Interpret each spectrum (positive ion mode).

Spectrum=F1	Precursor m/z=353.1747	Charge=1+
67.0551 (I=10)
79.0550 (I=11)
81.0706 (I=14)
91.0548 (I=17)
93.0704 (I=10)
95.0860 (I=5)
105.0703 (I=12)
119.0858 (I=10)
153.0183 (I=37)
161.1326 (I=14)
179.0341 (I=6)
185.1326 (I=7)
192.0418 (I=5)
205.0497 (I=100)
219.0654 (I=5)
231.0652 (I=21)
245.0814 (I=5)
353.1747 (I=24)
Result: The ion is C22H25O4+. CE 27.5.
Peak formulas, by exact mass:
m/z 67.0551 C5H7+
m/z 79.0550 C6H7+
m/z 81.0706 C6H9+
m/z 91.0548 C7H7+
m/z 93.0704 C7H9+
m/z 95.0860 C7H11+
m/z 105.0703 C8H9+
m/z 119.0858 C9H11+
m/z 153.0183 C7H5O4+
m/z 161.1326 C12H17+
m/z 179.0341 C9H7O4+
m/z 185.1326 C14H17+
m/z 205.0497 C11H9O4+
m/z 219.0654 C12H11O4+
m/z 231.0652 C13H11O4+
m/z 245.0814 C14H13O4+
m/z 353.1747 C22H25O4+ precursor

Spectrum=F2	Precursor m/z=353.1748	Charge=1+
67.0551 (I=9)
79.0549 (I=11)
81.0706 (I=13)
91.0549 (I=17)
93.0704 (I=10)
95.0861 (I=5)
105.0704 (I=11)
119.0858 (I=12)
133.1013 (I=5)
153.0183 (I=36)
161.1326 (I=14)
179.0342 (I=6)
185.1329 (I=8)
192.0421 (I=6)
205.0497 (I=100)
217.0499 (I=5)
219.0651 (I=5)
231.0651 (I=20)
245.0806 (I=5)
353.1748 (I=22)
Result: The ion is C22H25O4+. CE 27.5.
Peak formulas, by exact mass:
m/z 67.0551 C5H7+
m/z 79.0549 C6H7+
m/z 81.0706 C6H9+
m/z 91.0549 C7H7+
m/z 93.0704 C7H9+
m/z 95.0861 C7H11+
m/z 105.0704 C8H9+
m/z 119.0858 C9H11+
m/z 133.1013 C10H13+
m/z 153.0183 C7H5O4+
m/z 161.1326 C12H17+
m/z 179.0342 C9H7O4+
m/z 185.1329 C14H17+
m/z 205.0497 C11H9O4+
m/z 217.0499 C12H9O4+
m/z 219.0651 C12H11O4+
m/z 231.0651 C13H11O4+
m/z 245.0806 C14H13O4+
m/z 353.1748 C22H25O4+ precursor

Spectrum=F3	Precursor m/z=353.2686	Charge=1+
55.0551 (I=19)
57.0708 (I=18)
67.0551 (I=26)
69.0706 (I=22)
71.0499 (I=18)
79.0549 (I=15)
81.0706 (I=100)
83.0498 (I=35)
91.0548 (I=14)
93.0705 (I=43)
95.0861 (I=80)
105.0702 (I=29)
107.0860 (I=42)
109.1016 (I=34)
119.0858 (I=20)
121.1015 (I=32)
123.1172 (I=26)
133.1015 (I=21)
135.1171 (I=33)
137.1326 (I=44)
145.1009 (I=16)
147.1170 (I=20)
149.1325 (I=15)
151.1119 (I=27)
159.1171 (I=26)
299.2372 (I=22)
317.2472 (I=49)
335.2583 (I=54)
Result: The ion is C21H37O4+. CE 27.5.
Peak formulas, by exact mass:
m/z 55.0551 C4H7+
m/z 57.0708 C4H9+
m/z 67.0551 C5H7+
m/z 69.0706 C5H9+
m/z 71.0499 C4H7O+
m/z 79.0549 C6H7+
m/z 81.0706 C6H9+
m/z 83.0498 C5H7O+
m/z 91.0548 C7H7+
m/z 93.0705 C7H9+
m/z 95.0861 C7H11+
m/z 105.0702 C8H9+
m/z 107.0860 C8H11+
m/z 109.1016 C8H13+
m/z 119.0858 C9H11+
m/z 121.1015 C9H13+
m/z 123.1172 C9H15+
m/z 133.1015 C10H13+
m/z 135.1171 C10H15+
m/z 137.1326 C10H17+
m/z 145.1009 C11H13+
m/z 147.1170 C11H15+
m/z 149.1325 C11H17+
m/z 151.1119 C10H15O+
m/z 159.1171 C12H15+
m/z 299.2372 C21H31O+
m/z 317.2472 C21H33O2+
m/z 335.2583 C21H35O3+

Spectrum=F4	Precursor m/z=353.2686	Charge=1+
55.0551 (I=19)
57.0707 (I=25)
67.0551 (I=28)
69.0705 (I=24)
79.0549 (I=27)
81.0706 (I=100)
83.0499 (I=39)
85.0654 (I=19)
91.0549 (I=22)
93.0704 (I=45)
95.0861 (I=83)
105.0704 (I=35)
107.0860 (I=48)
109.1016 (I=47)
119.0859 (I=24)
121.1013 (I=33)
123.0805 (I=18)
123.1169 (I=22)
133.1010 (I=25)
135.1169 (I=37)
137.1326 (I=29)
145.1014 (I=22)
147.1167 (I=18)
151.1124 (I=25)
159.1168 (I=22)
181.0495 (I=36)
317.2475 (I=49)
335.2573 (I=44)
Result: The ion is C21H37O4+. CE 27.5.
Peak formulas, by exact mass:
m/z 55.0551 C4H7+
m/z 57.0707 C4H9+
m/z 67.0551 C5H7+
m/z 69.0705 C5H9+
m/z 79.0549 C6H7+
m/z 81.0706 C6H9+
m/z 83.0499 C5H7O+
m/z 85.0654 C5H9O+
m/z 91.0549 C7H7+
m/z 93.0704 C7H9+
m/z 95.0861 C7H11+
m/z 105.0704 C8H9+
m/z 107.0860 C8H11+
m/z 109.1016 C8H13+
m/z 119.0859 C9H11+
m/z 121.1013 C9H13+
m/z 123.0805 C8H11O+
m/z 123.1169 C9H15+
m/z 133.1010 C10H13+
m/z 135.1169 C10H15+
m/z 137.1326 C10H17+
m/z 145.1014 C11H13+
m/z 147.1167 C11H15+
m/z 151.1124 C10H15O+
m/z 159.1168 C12H15+
m/z 317.2475 C21H33O2+

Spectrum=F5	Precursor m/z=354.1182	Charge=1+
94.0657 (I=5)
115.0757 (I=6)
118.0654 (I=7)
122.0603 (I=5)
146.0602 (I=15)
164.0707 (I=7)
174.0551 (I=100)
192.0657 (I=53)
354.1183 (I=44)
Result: The ion is C16H20NO8+. CE 27.5.
Peak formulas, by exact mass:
m/z 94.0657 C6H8N+
m/z 115.0757 C6H11O2+
m/z 118.0654 C8H8N+
m/z 122.0603 C7H8NO+
m/z 146.0602 C9H8NO+
m/z 164.0707 C9H10NO2+
m/z 174.0551 C10H8NO2+
m/z 192.0657 C10H10NO3+
m/z 354.1183 C16H20NO8+ precursor

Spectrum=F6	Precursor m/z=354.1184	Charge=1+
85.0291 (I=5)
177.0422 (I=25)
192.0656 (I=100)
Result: The ion is C16H20NO8+. CE 27.5.
Peak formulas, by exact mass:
m/z 85.0291 C4H5O2+
m/z 177.0422 C9H7NO3+•
m/z 192.0656 C10H10NO3+

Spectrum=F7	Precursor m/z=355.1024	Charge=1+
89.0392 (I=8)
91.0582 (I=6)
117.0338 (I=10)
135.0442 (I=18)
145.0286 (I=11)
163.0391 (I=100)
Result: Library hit: Chlorogenic Acid; C16H18O9; [M+H]+; OC(=O)C1(O)CC(O)C(O)C(OC(=O)C=Cc2ccc(O)c(O)c2)C1. Alternative with the same formula: Cryptochlorogenic acid (O=C(C=Cc1ccc(O)c(O)c1)OC1C(O)CC(O)(C(=O)O)CC1O). Compound class: Organic oxygen compounds > Organooxygen compounds. CE 27.5.
Peak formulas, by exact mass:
m/z 89.0392 C7H5+
m/z 117.0338 C8H5O+
m/z 135.0442 C8H7O2+
m/z 145.0286 C9H5O2+
m/z 163.0391 C9H7O3+

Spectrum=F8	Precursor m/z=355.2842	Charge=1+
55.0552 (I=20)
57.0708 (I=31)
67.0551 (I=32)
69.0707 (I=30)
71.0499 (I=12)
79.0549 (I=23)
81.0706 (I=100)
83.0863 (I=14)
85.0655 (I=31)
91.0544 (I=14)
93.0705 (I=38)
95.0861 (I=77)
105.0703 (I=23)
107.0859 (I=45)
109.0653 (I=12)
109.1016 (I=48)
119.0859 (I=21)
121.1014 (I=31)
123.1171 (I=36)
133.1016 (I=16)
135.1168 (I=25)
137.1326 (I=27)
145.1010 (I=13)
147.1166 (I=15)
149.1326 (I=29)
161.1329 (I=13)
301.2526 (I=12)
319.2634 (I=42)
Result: The ion is C21H39O4+. CE 27.5.
Peak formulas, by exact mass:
m/z 55.0552 C4H7+
m/z 57.0708 C4H9+
m/z 67.0551 C5H7+
m/z 69.0707 C5H9+
m/z 71.0499 C4H7O+
m/z 79.0549 C6H7+
m/z 81.0706 C6H9+
m/z 83.0863 C6H11+
m/z 85.0655 C5H9O+
m/z 91.0544 C7H7+
m/z 93.0705 C7H9+
m/z 95.0861 C7H11+
m/z 105.0703 C8H9+
m/z 107.0859 C8H11+
m/z 109.0653 C7H9O+
m/z 109.1016 C8H13+
m/z 119.0859 C9H11+
m/z 121.1014 C9H13+
m/z 123.1171 C9H15+
m/z 133.1016 C10H13+
m/z 135.1168 C10H15+
m/z 137.1326 C10H17+
m/z 145.1010 C11H13+
m/z 147.1166 C11H15+
m/z 149.1326 C11H17+
m/z 161.1329 C12H17+
m/z 301.2526 C21H33O+
m/z 319.2634 C21H35O2+

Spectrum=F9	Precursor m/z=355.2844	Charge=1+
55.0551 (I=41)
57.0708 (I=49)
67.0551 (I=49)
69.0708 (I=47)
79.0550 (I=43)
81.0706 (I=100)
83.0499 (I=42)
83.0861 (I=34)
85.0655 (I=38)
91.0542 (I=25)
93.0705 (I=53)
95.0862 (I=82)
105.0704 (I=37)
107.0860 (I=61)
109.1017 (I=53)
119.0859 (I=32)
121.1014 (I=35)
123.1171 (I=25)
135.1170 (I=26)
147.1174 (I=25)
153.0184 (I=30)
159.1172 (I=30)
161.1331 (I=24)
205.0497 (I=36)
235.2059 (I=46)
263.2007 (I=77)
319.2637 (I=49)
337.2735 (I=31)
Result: The ion is C21H39O4+. CE 27.5.
Peak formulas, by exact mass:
m/z 55.0551 C4H7+
m/z 57.0708 C4H9+
m/z 67.0551 C5H7+
m/z 69.0708 C5H9+
m/z 79.0550 C6H7+
m/z 81.0706 C6H9+
m/z 83.0499 C5H7O+
m/z 83.0861 C6H11+
m/z 85.0655 C5H9O+
m/z 91.0542 C7H7+
m/z 93.0705 C7H9+
m/z 95.0862 C7H11+
m/z 105.0704 C8H9+
m/z 107.0860 C8H11+
m/z 109.1017 C8H13+
m/z 119.0859 C9H11+
m/z 121.1014 C9H13+
m/z 123.1171 C9H15+
m/z 135.1170 C10H15+
m/z 147.1174 C11H15+
m/z 159.1172 C12H15+
m/z 161.1331 C12H17+
m/z 235.2059 C16H27O+
m/z 319.2637 C21H35O2+
m/z 337.2735 C21H37O3+

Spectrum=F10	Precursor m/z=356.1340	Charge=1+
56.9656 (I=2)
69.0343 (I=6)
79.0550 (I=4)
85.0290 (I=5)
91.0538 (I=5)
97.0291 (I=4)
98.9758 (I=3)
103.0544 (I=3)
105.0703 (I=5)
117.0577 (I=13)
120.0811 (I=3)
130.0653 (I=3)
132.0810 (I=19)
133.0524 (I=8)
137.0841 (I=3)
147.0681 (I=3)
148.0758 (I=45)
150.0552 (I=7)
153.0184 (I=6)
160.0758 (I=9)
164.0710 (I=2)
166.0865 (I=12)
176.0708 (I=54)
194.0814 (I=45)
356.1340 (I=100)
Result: The ion is C16H22NO8+. CE 27.5.
Peak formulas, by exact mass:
m/z 69.0343 C4H5O+
m/z 79.0550 C6H7+
m/z 85.0290 C4H5O2+
m/z 91.0538 C7H7+
m/z 97.0291 C5H5O2+
m/z 103.0544 C8H7+
m/z 105.0703 C8H9+
m/z 117.0577 C8H7N+•
m/z 120.0811 C8H10N+
m/z 130.0653 C9H8N+
m/z 132.0810 C9H10N+
m/z 133.0524 C8H7NO+•
m/z 148.0758 C9H10NO+
m/z 150.0552 C8H8NO2+
m/z 153.0184 C7H5O4+
m/z 160.0758 C10H10NO+
m/z 164.0710 C9H10NO2+
m/z 166.0865 C9H12NO2+
m/z 176.0708 C10H10NO2+
m/z 194.0814 C10H12NO3+
m/z 356.1340 C16H22NO8+ precursor

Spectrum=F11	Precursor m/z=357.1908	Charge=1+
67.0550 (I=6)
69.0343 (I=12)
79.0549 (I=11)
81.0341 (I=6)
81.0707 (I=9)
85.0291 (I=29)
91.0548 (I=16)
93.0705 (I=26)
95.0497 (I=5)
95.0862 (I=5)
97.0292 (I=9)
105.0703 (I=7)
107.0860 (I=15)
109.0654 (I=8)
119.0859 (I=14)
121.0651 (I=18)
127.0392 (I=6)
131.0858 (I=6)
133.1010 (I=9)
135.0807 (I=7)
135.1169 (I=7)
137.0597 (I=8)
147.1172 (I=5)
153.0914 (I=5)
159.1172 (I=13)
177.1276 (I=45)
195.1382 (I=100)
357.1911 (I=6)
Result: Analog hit: Megastigm-5-en-4-one 9-glucoside | CC1=C(CCC(C)OC2OC(CO)C(O)C(O)C2O)C(C)(C)CCC1=O | [M+H]+ | delta -16.0313 | -CH4. (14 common, 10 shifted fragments) That gives C18H28O7 ([M+H]+). The formula is firmer than the structure. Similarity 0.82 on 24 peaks. CE 27.5.
Peak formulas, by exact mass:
m/z 67.0550 C5H7+
m/z 69.0343 C4H5O+
m/z 79.0549 C6H7+
m/z 81.0341 C5H5O+
m/z 81.0707 C6H9+
m/z 85.0291 C4H5O2+
m/z 91.0548 C7H7+
m/z 93.0705 C7H9+
m/z 95.0497 C6H7O+
m/z 95.0862 C7H11+
m/z 97.0292 C5H5O2+
m/z 105.0703 C8H9+
m/z 107.0860 C8H11+
m/z 109.0654 C7H9O+
m/z 119.0859 C9H11+
m/z 121.0651 C8H9O+
m/z 127.0392 C6H7O3+
m/z 131.0858 C10H11+
m/z 133.1010 C10H13+
m/z 135.1169 C10H15+
m/z 147.1172 C11H15+
m/z 159.1172 C12H15+
m/z 177.1276 C12H17O+
m/z 195.1382 C12H19O2+
m/z 357.1911 C18H29O7+ precursor

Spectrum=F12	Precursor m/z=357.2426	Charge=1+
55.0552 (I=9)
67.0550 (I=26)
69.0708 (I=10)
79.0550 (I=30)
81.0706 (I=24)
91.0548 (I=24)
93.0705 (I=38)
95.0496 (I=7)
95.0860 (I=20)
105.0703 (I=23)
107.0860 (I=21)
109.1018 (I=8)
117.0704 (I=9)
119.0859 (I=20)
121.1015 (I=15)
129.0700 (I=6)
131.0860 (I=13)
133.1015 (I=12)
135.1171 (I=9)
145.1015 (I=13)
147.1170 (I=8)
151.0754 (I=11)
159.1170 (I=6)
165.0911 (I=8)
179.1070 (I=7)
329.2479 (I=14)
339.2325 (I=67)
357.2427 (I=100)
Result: The ion is C23H33O3+. CE 27.5.
Peak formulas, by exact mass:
m/z 55.0552 C4H7+
m/z 67.0550 C5H7+
m/z 69.0708 C5H9+
m/z 79.0550 C6H7+
m/z 81.0706 C6H9+
m/z 91.0548 C7H7+
m/z 93.0705 C7H9+
m/z 95.0496 C6H7O+
m/z 95.0860 C7H11+
m/z 105.0703 C8H9+
m/z 107.0860 C8H11+
m/z 109.1018 C8H13+
m/z 117.0704 C9H9+
m/z 119.0859 C9H11+
m/z 121.1015 C9H13+
m/z 129.0700 C10H9+
m/z 131.0860 C10H11+
m/z 133.1015 C10H13+
m/z 135.1171 C10H15+
m/z 145.1015 C11H13+
m/z 147.1170 C11H15+
m/z 151.0754 C9H11O2+
m/z 159.1170 C12H15+
m/z 165.0911 C10H13O2+
m/z 179.1070 C11H15O2+
m/z 329.2479 C22H33O2+
m/z 339.2325 C23H31O2+
m/z 357.2427 C23H33O3+ precursor

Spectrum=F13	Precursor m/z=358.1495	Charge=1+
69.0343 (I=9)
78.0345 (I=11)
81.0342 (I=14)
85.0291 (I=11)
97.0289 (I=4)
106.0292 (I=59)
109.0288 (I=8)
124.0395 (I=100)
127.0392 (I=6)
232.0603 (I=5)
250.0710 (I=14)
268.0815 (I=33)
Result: Likely formula C16H23NO8 ([M+H]+, ion C16H24NO8+). CE 27.5.
Peak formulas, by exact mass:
m/z 69.0343 C4H5O+
m/z 78.0345 C5H4N+
m/z 81.0342 C5H5O+
m/z 85.0291 C4H5O2+
m/z 97.0289 C5H5O2+
m/z 106.0292 C6H4NO+
m/z 109.0288 C6H5O2+
m/z 124.0395 C6H6NO2+
m/z 127.0392 C6H7O3+
m/z 268.0815 C12H14NO6+

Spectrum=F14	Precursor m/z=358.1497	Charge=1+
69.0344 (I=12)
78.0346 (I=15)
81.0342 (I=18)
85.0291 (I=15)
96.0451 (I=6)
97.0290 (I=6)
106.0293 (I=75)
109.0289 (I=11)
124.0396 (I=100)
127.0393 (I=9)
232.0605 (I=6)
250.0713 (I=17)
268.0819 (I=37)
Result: Likely formula C16H23NO8 ([M+H]+, ion C16H24NO8+). CE 27.5.
Peak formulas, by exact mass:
m/z 69.0344 C4H5O+
m/z 78.0346 C5H4N+
m/z 81.0342 C5H5O+
m/z 85.0291 C4H5O2+
m/z 96.0451 C5H6NO+
m/z 97.0290 C5H5O2+
m/z 106.0293 C6H4NO+
m/z 109.0289 C6H5O2+
m/z 124.0396 C6H6NO2+
m/z 127.0393 C6H7O3+
m/z 268.0819 C12H14NO6+

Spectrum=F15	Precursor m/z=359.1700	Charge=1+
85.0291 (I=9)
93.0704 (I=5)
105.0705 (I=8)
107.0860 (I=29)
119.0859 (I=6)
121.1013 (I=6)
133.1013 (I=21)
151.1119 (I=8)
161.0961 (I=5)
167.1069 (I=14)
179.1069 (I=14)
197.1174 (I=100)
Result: Likely formula C17H26O8 ([M+H]+, ion C17H27O8+). CE 27.5.
Peak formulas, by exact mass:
m/z 85.0291 C4H5O2+
m/z 93.0704 C7H9+
m/z 105.0705 C8H9+
m/z 107.0860 C8H11+
m/z 119.0859 C9H11+
m/z 121.1013 C9H13+
m/z 133.1013 C10H13+
m/z 151.1119 C10H15O+
m/z 161.0961 C11H13O+
m/z 167.1069 C10H15O2+
m/z 179.1069 C11H15O2+
m/z 197.1174 C11H17O3+

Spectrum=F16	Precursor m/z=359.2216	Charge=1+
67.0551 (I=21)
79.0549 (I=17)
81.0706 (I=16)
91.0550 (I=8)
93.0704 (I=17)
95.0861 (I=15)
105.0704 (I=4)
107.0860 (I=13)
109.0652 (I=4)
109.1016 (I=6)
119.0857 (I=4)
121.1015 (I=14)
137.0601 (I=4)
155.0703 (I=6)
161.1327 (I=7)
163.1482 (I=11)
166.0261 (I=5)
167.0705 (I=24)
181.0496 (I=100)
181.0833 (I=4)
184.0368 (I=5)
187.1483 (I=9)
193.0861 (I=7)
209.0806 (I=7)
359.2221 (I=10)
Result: The ion is C22H31O4+. CE 27.5.
Peak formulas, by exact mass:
m/z 67.0551 C5H7+
m/z 79.0549 C6H7+
m/z 81.0706 C6H9+
m/z 91.0550 C7H7+
m/z 93.0704 C7H9+
m/z 95.0861 C7H11+
m/z 105.0704 C8H9+
m/z 107.0860 C8H11+
m/z 109.0652 C7H9O+
m/z 109.1016 C8H13+
m/z 119.0857 C9H11+
m/z 121.1015 C9H13+
m/z 137.0601 C8H9O2+
m/z 155.0703 C8H11O3+
m/z 161.1327 C12H17+
m/z 163.1482 C12H19+
m/z 167.0705 C9H11O3+
m/z 181.0496 C9H9O4+
m/z 187.1483 C14H19+
m/z 193.0861 C11H13O3+
m/z 209.0806 C11H13O4+
m/z 359.2221 C22H31O4+ precursor

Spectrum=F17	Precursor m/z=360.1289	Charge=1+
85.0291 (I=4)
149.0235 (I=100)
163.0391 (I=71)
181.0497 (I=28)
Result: Likely formula C15H18O9 ([M+NH4]+, ion C15H22NO9+). Class: Organooxygen compounds. CE 27.5.
Peak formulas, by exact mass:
m/z 85.0291 C4H5O2+
m/z 149.0235 C8H5O3+
m/z 163.0391 C9H7O3+
m/z 181.0497 C9H9O4+
Ranked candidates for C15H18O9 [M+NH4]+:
COC(=O)c1ccccc1C(=O)OC1OC(CO)C(O)C(O)C1O (in silico) 15%
not listed 85%

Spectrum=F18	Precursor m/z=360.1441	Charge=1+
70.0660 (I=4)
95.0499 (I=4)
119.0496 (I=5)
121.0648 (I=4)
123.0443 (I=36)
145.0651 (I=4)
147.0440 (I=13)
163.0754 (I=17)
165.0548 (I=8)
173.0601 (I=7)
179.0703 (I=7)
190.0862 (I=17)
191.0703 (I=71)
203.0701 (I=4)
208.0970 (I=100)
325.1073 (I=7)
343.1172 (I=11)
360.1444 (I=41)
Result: Likely formula C19H21NO6 ([M+H]+, ion C19H22NO6+). Class: Flavonoids. CE 27.5.
Peak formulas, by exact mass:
m/z 70.0660 C4H8N+
m/z 95.0499 C6H7O+
m/z 119.0496 C8H7O+
m/z 121.0648 C8H9O+
m/z 123.0443 C7H7O2+
m/z 145.0651 C10H9O+
m/z 147.0440 C9H7O2+
m/z 163.0754 C10H11O2+
m/z 165.0548 C9H9O3+
m/z 173.0601 C11H9O2+
m/z 179.0703 C10H11O3+
m/z 190.0862 C11H12NO2+
m/z 191.0703 C11H11O3+
m/z 203.0701 C12H11O3+
m/z 208.0970 C11H14NO3+
m/z 325.1073 C19H17O5+
m/z 343.1172 C19H19O6+
m/z 360.1444 C19H22NO6+ precursor
Ranked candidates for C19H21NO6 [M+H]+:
Oc1ccc(C2Oc3cc(O)c(C4CCCN4)c(O)c3CC2O)cc1O (in silico) 12%
Oc1ccc(C2Oc3c(c(O)cc(O)c3C3CCCN3)CC2O)cc1O (in silico) 3%
not listed 85%

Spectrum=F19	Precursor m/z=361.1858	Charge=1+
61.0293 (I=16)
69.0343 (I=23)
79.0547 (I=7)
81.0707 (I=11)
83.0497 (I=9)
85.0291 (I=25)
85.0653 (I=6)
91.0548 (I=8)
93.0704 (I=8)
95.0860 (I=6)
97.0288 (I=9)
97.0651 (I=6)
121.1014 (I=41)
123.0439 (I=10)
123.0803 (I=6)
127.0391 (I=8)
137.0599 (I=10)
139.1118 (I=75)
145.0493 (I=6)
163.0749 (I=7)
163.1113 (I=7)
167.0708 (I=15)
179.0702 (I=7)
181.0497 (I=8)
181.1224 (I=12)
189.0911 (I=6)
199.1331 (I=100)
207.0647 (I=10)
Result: Likely formula C17H28O8 ([M+H]+, ion C17H29O8+). CE 27.5.
Peak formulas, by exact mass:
m/z 61.0293 C2H5O2+
m/z 69.0343 C4H5O+
m/z 79.0547 C6H7+
m/z 81.0707 C6H9+
m/z 83.0497 C5H7O+
m/z 85.0291 C4H5O2+
m/z 85.0653 C5H9O+
m/z 91.0548 C7H7+
m/z 93.0704 C7H9+
m/z 95.0860 C7H11+
m/z 97.0288 C5H5O2+
m/z 97.0651 C6H9O+
m/z 121.1014 C9H13+
m/z 123.0439 C7H7O2+
m/z 123.0803 C8H11O+
m/z 127.0391 C6H7O3+
m/z 137.0599 C8H9O2+
m/z 139.1118 C9H15O+
m/z 145.0493 C6H9O4+
m/z 163.0749 C10H11O2+
m/z 163.1113 C11H15O+
m/z 167.0708 C9H11O3+
m/z 179.0702 C10H11O3+
m/z 181.0497 C9H9O4+
m/z 181.1224 C11H17O2+
m/z 189.0911 C12H13O2+
m/z 199.1331 C11H19O3+

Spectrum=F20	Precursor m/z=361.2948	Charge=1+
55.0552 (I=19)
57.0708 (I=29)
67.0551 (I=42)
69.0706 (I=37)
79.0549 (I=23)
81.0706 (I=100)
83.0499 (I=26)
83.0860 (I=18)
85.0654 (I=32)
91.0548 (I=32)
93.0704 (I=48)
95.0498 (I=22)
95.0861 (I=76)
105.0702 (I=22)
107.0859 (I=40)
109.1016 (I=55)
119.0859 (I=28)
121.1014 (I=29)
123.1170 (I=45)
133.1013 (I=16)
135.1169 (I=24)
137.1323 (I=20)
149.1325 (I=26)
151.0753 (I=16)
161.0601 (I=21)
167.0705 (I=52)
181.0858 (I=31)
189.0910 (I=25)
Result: Likely formula C20H40O5 ([M+H]+, ion C20H41O5+). Class: Prenol lipids. CE 27.5.
Peak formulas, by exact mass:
m/z 55.0552 C4H7+
m/z 57.0708 C4H9+
m/z 67.0551 C5H7+
m/z 69.0706 C5H9+
m/z 79.0549 C6H7+
m/z 81.0706 C6H9+
m/z 83.0499 C5H7O+
m/z 83.0860 C6H11+
m/z 85.0654 C5H9O+
m/z 91.0548 C7H7+
m/z 93.0704 C7H9+
m/z 95.0498 C6H7O+
m/z 95.0861 C7H11+
m/z 105.0702 C8H9+
m/z 107.0859 C8H11+
m/z 109.1016 C8H13+
m/z 119.0859 C9H11+
m/z 121.1014 C9H13+
m/z 123.1170 C9H15+
m/z 133.1013 C10H13+
m/z 135.1169 C10H15+
m/z 137.1323 C10H17+
m/z 149.1325 C11H17+
m/z 151.0753 C9H11O2+

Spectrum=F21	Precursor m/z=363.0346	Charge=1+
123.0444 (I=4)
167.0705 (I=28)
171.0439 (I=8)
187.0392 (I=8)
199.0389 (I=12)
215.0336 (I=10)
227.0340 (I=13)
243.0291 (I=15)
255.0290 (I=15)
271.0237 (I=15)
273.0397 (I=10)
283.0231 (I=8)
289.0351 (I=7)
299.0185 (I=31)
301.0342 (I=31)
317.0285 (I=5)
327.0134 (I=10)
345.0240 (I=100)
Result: The ion is C16H11O10+. CE 27.5.
Peak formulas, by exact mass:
m/z 171.0439 C11H7O2+
m/z 187.0392 C11H7O3+
m/z 199.0389 C12H7O3+
m/z 215.0336 C12H7O4+
m/z 227.0340 C13H7O4+
m/z 243.0291 C13H7O5+
m/z 273.0397 C14H9O6+
m/z 289.0351 C14H9O7+
m/z 301.0342 C15H9O7+
m/z 345.0240 C16H9O9+

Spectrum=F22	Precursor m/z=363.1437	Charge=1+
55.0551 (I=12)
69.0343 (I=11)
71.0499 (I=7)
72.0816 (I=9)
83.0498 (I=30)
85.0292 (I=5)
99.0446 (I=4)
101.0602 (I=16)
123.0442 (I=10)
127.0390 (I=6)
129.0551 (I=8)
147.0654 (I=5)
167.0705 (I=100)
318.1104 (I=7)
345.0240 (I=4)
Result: Likely formula C19H22O7 ([M+H]+, ion C19H23O7+). CE 27.5.
Peak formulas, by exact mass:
m/z 55.0551 C4H7+
m/z 69.0343 C4H5O+
m/z 71.0499 C4H7O+
m/z 83.0498 C5H7O+
m/z 85.0292 C4H5O2+
m/z 99.0446 C5H7O2+
m/z 101.0602 C5H9O2+
m/z 123.0442 C7H7O2+
m/z 127.0390 C6H7O3+
m/z 129.0551 C6H9O3+
m/z 147.0654 C6H11O4+
m/z 167.0705 C9H11O3+

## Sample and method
Organism listed for the study: Syzygium hancei
Instrument: Q Exactive
Dataset: Reference metabolome of Syzygium hancei, several tissues, redundant spectra removed
